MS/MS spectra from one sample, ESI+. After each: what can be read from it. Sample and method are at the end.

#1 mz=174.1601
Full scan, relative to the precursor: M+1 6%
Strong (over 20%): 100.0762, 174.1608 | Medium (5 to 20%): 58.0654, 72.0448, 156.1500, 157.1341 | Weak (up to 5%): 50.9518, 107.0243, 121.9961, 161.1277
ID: The ion is C8H20N3O+. Retention 21.6 min. Energy setting: 35.
Assigned peaks: 174.1608 C8H20N3O+ (precursor); 157.1341 C8H17N2O+; 156.1500 C8H18N3+; 100.0762 C5H10NO+; 72.0448 C3H6NO+; 58.0654 C3H8N+

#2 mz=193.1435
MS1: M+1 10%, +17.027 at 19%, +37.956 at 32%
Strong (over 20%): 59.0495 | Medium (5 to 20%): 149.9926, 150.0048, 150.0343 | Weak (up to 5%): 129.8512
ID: The ion is C9H21O4+. Retention 21.6 min. Energy setting: 35.
Assigned peaks: 59.0495 C3H7O+

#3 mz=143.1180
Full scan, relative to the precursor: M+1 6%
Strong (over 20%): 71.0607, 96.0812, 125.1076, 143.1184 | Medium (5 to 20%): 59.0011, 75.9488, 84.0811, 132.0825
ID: Likely formula C7H14N2O ([M+H]+, ion C7H15N2O+). Retention 21.7 min. Energy setting: 35.
Assigned peaks: 143.1184 C7H15N2O+ (precursor); 125.1076 C7H13N2+; 96.0812 C6H10N+; 84.0811 C5H10N+; 71.0607 C3H7N2+

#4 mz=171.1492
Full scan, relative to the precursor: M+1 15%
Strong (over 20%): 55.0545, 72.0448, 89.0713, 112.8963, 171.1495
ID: Likely formula C9H18N2O ([M+H]+, ion C9H19N2O+). Retention 21.7 min. Energy setting: 35.
Possible structures for C9H18N2O [M+H]+ (probability): 3-Cyclohexyl-1,1-dimethylurea, CN(C)C(=O)NC1CCCCC1, p=0.25; other, p=0.75
Assigned peaks: 171.1495 C9H19N2O+ (precursor); 89.0713 C3H9N2O+; 72.0448 C3H6NO+; 55.0545 C4H7+

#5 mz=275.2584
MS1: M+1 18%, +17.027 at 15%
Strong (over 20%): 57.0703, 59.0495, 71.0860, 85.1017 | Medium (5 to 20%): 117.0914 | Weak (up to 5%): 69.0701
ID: Likely formula C16H34O3 ([M+H]+, ion C16H35O3+). Retention 21.7 min. Energy setting: 35.
Possible structures for C16H34O3 [M+H]+ (probability): 1-(1-decoxypropan-2-yloxy)propan-2-ol, CCCCCCCCCCOCC(C)OCC(C)O, p=0.11; CC(C)CCCC(C)CCOCC(C)OCC(C)O (in silico), p=0.08; other, p=0.81
Assigned peaks: 117.0914 C6H13O2+; 85.1017 C6H13+; 71.0860 C5H11+; 69.0701 C5H9+; 59.0495 C3H7O+; 57.0703 C4H9+

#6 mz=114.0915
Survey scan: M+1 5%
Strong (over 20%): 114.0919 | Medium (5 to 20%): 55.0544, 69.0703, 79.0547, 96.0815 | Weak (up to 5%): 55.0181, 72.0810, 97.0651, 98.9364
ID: The ion is C6H12NO+. Retention 21.7 min. Energy setting: 35.
Assigned peaks: 114.0919 C6H12NO+ (precursor); 97.0651 C6H9O+; 96.0815 C6H10N+; 79.0547 C6H7+; 72.0810 C4H10N+; 69.0703 C5H9+; 55.0544 C4H7+; 55.0181 C3H3O+

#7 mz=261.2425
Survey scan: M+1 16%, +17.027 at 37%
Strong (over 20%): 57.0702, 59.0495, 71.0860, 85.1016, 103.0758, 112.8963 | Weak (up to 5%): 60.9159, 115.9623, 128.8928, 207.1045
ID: Likely formula C15H32O3 ([M+H]+, ion C15H33O3+). Likely class: Organooxygen compounds. Retention 21.7 min. Energy setting: 35.
Possible structures for C15H32O3 [M+H]+ (probability): 1-[2-(2-methoxyethoxy)ethoxy]decane, CCCCCCCCCCOCCOCCOC, p=0.45; other, p=0.55
Assigned peaks: 103.0758 C5H11O2+; 85.1016 C6H13+; 71.0860 C5H11+; 59.0495 C3H7O+; 57.0702 C4H9+

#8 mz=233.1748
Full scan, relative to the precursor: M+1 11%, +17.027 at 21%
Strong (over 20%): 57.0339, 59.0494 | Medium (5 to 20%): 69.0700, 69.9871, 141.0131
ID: The ion is C12H25O4+. Retention 21.7 min. Energy setting: 35.
Possible structures for C12H24O4 [M+H]+ (probability): 3-[3-(3-prop-2-enoxypropoxy)propoxy]propan-1-ol, C=CCOCCCOCCCOCCCO, p=0.04; CC=COC(C)COCC(C)OCC(C)O (in silico), p=0.04; 3-(ethoxymethyl)-8-ethyl-1,4-dioxonan-6-ol, CCOCC1COCC(CC)CC(O)CO1, p=0.04; other, p=0.88
Assigned peaks: 69.0700 C5H9+; 59.0494 C3H7O+; 57.0339 C3H5O+

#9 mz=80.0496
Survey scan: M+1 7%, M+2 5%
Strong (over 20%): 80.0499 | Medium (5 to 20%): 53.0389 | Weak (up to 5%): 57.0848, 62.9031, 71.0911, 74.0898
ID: The ion is C5H6N+. Retention 21.7 min. Energy setting: 35.
Assigned peaks: 80.0499 C5H6N+ (precursor); 53.0389 C4H5+

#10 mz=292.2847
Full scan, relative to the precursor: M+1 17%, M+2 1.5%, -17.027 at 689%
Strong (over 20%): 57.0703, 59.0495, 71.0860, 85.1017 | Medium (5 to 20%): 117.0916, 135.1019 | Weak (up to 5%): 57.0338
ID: Likely formula C16H34O3 ([M+NH4]+, ion C16H38NO3+). Retention 21.7 min. Energy setting: 35.
Assigned peaks: 135.1019 C6H15O3+; 117.0916 C6H13O2+; 85.1017 C6H13+; 71.0860 C5H11+; 59.0495 C3H7O+; 57.0703 C4H9+

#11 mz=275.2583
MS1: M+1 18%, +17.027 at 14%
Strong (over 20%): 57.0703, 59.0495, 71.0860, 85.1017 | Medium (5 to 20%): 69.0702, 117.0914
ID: Likely formula C16H34O3 ([M+H]+, ion C16H35O3+). Retention 21.8 min. Energy setting: 35.
Possible structures for C16H34O3 [M+H]+ (probability): 1-(1-decoxypropan-2-yloxy)propan-2-ol, CCCCCCCCCCOCC(C)OCC(C)O, p=0.11; CC(C)CCCC(C)CCOCC(C)OCC(C)O (in silico), p=0.08; other, p=0.81
Assigned peaks: 117.0914 C6H13O2+; 85.1017 C6H13+; 71.0860 C5H11+; 69.0702 C5H9+; 59.0495 C3H7O+; 57.0703 C4H9+

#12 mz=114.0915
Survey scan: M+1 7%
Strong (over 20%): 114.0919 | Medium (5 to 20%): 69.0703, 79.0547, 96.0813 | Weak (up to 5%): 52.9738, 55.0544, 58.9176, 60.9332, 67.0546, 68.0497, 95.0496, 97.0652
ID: The ion is C6H12NO+. Retention 21.8 min. Energy setting: 35.
Assigned peaks: 114.0919 C6H12NO+ (precursor); 97.0652 C6H9O+; 96.0813 C6H10N+; 79.0547 C6H7+; 69.0703 C5H9+; 68.0497 C4H6N+; 67.0546 C5H7+; 55.0544 C4H7+

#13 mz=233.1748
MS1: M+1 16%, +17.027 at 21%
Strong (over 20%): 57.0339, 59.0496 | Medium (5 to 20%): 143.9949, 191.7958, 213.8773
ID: The ion is C12H25O4+. Retention 21.8 min. Energy setting: 35.
Possible structures (probability): 3-[3-(3-prop-2-enoxypropoxy)propoxy]propan-1-ol, C=CCOCCCOCCCOCCCO as [M+H]+, p=0.15; Tetrapropylene glycol, CC(O)COC(C)COC(C)COC(C)CO as [M+H-H2O]+, p=0.06; other, p=0.79
Assigned peaks: 59.0496 C3H7O+; 57.0339 C3H5O+

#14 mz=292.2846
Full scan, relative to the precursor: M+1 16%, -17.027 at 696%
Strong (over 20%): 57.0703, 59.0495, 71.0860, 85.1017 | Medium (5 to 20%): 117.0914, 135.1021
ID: Likely formula C16H34O3 ([M+NH4]+, ion C16H38NO3+). Retention 21.8 min. Energy setting: 35.
Assigned peaks: 135.1021 C6H15O3+; 117.0914 C6H13O2+; 85.1017 C6H13+; 71.0860 C5H11+; 59.0495 C3H7O+; 57.0703 C4H9+

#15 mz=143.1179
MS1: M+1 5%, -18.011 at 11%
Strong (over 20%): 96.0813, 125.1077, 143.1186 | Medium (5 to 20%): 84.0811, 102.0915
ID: The ion is C7H15N2O+. Retention 21.8 min. Energy setting: 35.
Assigned peaks: 143.1186 C7H15N2O+ (precursor); 125.1077 C7H13N2+; 102.0915 C5H12NO+; 96.0813 C6H10N+; 84.0811 C5H10N+

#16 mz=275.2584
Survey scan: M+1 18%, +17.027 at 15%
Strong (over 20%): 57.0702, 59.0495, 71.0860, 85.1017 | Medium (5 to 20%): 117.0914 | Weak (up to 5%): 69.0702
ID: Likely formula C16H34O3 ([M+H]+, ion C16H35O3+). Retention 21.9 min. Energy setting: 35.
Possible structures for C16H34O3 [M+H]+ (probability): 1-(1-decoxypropan-2-yloxy)propan-2-ol, CCCCCCCCCCOCC(C)OCC(C)O, p=0.11; CC(C)CCCC(C)CCOCC(C)OCC(C)O (in silico), p=0.08; other, p=0.81
Assigned peaks: 117.0914 C6H13O2+; 85.1017 C6H13+; 71.0860 C5H11+; 69.0702 C5H9+; 59.0495 C3H7O+; 57.0702 C4H9+

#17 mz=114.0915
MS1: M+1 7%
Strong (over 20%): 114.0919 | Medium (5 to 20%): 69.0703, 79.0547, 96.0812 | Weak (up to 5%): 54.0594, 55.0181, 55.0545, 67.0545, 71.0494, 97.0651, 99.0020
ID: The ion is C6H12NO+. Retention 21.9 min. Energy setting: 35.
Assigned peaks: 114.0919 C6H12NO+ (precursor); 97.0651 C6H9O+; 96.0812 C6H10N+; 79.0547 C6H7+; 71.0494 C4H7O+; 69.0703 C5H9+; 67.0545 C5H7+; 55.0545 C4H7+; 55.0181 C3H3O+

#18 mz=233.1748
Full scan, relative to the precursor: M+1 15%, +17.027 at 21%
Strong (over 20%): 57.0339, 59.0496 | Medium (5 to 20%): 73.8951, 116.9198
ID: The ion is C12H25O4+. Retention 21.9 min. Energy setting: 35.
Possible structures (probability): C=CCOCC(C)OCC(C)OCC(C)O as [M+H]+, p=0.05; Tetrapropylene glycol, CC(O)COC(C)COC(C)COC(C)CO as [M+H-H2O]+, p=0.05; other, p=0.90
Assigned peaks: 59.0496 C3H7O+; 57.0339 C3H5O+

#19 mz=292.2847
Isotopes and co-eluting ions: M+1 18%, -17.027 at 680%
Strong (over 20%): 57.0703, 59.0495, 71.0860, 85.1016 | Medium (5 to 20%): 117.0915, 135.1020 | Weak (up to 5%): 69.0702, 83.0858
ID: Likely formula C16H34O3 ([M+NH4]+, ion C16H38NO3+). Retention 21.9 min. Energy setting: 35.
Assigned peaks: 135.1020 C6H15O3+; 117.0915 C6H13O2+; 85.1016 C6H13+; 71.0860 C5H11+; 59.0495 C3H7O+; 57.0703 C4H9+

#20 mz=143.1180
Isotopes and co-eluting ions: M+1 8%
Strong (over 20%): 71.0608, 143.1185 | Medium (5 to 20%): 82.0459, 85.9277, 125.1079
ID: The ion is C7H15N2O+. Retention 21.9 min. Energy setting: 35.
Possible structures for C7H14N2O [M+H]+ (probability): CCC(O)CN(C#N)CC (in silico), p=0.07; 2-(4,5-dihydro-1H-imidazol-2-yl)butan-2-ol, CCC(C)(O)C1=NCCN1, p=0.04; other, p=0.89
Assigned peaks: 143.1185 C7H15N2O+ (precursor); 125.1079 C7H13N2+; 71.0608 C3H7N2+

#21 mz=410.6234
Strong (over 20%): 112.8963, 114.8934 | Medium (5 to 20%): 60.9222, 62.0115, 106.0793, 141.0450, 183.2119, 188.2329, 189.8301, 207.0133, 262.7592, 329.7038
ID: No confident match or formula. Retention 21.9 min. Energy setting: 35.

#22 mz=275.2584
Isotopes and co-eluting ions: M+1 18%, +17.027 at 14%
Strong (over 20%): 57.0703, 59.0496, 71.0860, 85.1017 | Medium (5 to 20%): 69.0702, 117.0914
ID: Likely formula C16H34O3 ([M+H]+, ion C16H35O3+). Retention 22.0 min. Energy setting: 35.
Possible structures for C16H34O3 [M+H]+ (probability): 1-(1-decoxypropan-2-yloxy)propan-2-ol, CCCCCCCCCCOCC(C)OCC(C)O, p=0.11; CC(C)CCCC(C)CCOCC(C)OCC(C)O (in silico), p=0.08; other, p=0.81
Assigned peaks: 117.0914 C6H13O2+; 85.1017 C6H13+; 71.0860 C5H11+; 69.0702 C5H9+; 59.0496 C3H7O+; 57.0703 C4H9+

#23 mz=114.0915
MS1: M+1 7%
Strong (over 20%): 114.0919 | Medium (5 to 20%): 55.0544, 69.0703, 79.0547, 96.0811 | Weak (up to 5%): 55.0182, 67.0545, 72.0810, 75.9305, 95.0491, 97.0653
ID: The ion is C6H12NO+. Retention 22.0 min. Energy setting: 35.
Assigned peaks: 114.0919 C6H12NO+ (precursor); 97.0653 C6H9O+; 96.0811 C6H10N+; 79.0547 C6H7+; 72.0810 C4H10N+; 69.0703 C5H9+; 67.0545 C5H7+; 55.0544 C4H7+; 55.0182 C3H3O+

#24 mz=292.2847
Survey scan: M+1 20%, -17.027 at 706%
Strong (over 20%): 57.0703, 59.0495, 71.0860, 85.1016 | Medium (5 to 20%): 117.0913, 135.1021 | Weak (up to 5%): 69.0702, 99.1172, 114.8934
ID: Likely formula C16H34O3 ([M+NH4]+, ion C16H38NO3+). Retention 22.0 min. Energy setting: 35.
Assigned peaks: 135.1021 C6H15O3+; 117.0913 C6H13O2+; 85.1016 C6H13+; 71.0860 C5H11+; 69.0702 C5H9+; 59.0495 C3H7O+; 57.0703 C4H9+

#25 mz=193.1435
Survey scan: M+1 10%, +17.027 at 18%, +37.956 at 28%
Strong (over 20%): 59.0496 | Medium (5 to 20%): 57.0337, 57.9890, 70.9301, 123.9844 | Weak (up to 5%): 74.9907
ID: The ion is C9H21O4+. Retention 22.0 min. Energy setting: 35.
Possible structures for C9H20O4 [M+H]+ (probability): 2-[2-(2-hydroxypropoxy)propoxy]propan-1-ol, CC(O)COC(C)COC(C)CO, p=0.20; CC(CO)OCCCOCCCO (in silico), p=0.05; CCOCCC(OCC)OCCO (in silico), p=0.03; other, p=0.72
Assigned peaks: 59.0496 C3H7O+; 57.0337 C3H5O+

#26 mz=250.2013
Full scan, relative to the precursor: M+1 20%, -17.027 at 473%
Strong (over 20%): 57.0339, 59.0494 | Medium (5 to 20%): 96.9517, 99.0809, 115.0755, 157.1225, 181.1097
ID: Tentative composition C12H28NO4+. Retention 22.0 min. Energy setting: 35.
Assigned peaks: 157.1225 C9H17O2+; 115.0755 C6H11O2+; 99.0809 C6H11O+; 59.0494 C3H7O+; 57.0339 C3H5O+

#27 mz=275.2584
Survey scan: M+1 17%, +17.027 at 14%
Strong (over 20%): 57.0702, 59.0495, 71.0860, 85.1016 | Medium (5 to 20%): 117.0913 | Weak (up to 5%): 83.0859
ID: Likely formula C16H34O3 ([M+H]+, ion C16H35O3+). Retention 22.1 min. Energy setting: 35.
Possible structures for C16H34O3 [M+H]+ (probability): 1-(1-decoxypropan-2-yloxy)propan-2-ol, CCCCCCCCCCOCC(C)OCC(C)O, p=0.11; CC(C)CCCC(C)CCOCC(C)OCC(C)O (in silico), p=0.08; other, p=0.81
Assigned peaks: 117.0913 C6H13O2+; 85.1016 C6H13+; 71.0860 C5H11+; 59.0495 C3H7O+; 57.0702 C4H9+

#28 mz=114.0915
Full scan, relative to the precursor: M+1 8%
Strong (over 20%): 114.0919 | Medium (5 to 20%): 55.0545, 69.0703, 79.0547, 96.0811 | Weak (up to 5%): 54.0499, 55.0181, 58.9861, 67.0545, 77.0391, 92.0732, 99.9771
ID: The ion is C6H12NO+. Retention 22.1 min. Energy setting: 35.
Assigned peaks: 114.0919 C6H12NO+ (precursor); 96.0811 C6H10N+; 79.0547 C6H7+; 69.0703 C5H9+; 67.0545 C5H7+; 55.0545 C4H7+; 55.0181 C3H3O+

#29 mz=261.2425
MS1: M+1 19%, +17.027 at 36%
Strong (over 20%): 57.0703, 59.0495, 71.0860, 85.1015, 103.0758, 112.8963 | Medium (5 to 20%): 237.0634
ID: Likely formula C15H32O3 ([M+H]+, ion C15H33O3+). Likely class: Organooxygen compounds. Retention 22.1 min. Energy setting: 35.
Possible structures for C15H32O3 [M+H]+ (probability): 1-[2-(2-methoxyethoxy)ethoxy]decane, CCCCCCCCCCOCCOCCOC, p=0.45; other, p=0.55
Assigned peaks: 103.0758 C5H11O2+; 85.1015 C6H13+; 71.0860 C5H11+; 59.0495 C3H7O+; 57.0703 C4H9+

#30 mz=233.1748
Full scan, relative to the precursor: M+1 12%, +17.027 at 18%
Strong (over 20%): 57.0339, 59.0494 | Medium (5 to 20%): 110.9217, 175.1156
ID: The ion is C12H25O4+. Retention 22.1 min. Energy setting: 35.
Assigned peaks: 59.0494 C3H7O+; 57.0339 C3H5O+

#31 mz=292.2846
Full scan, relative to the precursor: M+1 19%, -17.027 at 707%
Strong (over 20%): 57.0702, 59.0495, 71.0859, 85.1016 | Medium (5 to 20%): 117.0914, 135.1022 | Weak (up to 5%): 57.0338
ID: Likely formula C16H34O3 ([M+NH4]+, ion C16H38NO3+). Retention 22.1 min. Energy setting: 35.
Assigned peaks: 135.1022 C6H15O3+; 117.0914 C6H13O2+; 85.1016 C6H13+; 71.0859 C5H11+; 59.0495 C3H7O+; 57.0702 C4H9+

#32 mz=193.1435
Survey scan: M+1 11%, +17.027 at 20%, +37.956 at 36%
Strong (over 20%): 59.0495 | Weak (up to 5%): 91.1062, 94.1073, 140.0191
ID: The ion is C9H21O4+. Retention 22.1 min. Energy setting: 35.
Assigned peaks: 59.0495 C3H7O+

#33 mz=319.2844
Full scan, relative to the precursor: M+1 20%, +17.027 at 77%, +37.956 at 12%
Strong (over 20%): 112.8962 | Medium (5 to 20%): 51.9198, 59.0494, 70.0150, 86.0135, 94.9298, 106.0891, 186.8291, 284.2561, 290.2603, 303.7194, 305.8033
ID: Unassigned. Retention 22.1 min. Energy setting: 35.

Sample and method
Species: Vibrio cholerae
Mass spectrometer: Thermo Fusion Orbitrap
Study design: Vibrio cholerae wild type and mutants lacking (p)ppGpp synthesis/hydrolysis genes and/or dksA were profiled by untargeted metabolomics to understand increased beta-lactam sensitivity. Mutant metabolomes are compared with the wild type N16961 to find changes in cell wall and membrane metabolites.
Strain: N16961 background
Material: bacterial cells
Method: hilic pos
Run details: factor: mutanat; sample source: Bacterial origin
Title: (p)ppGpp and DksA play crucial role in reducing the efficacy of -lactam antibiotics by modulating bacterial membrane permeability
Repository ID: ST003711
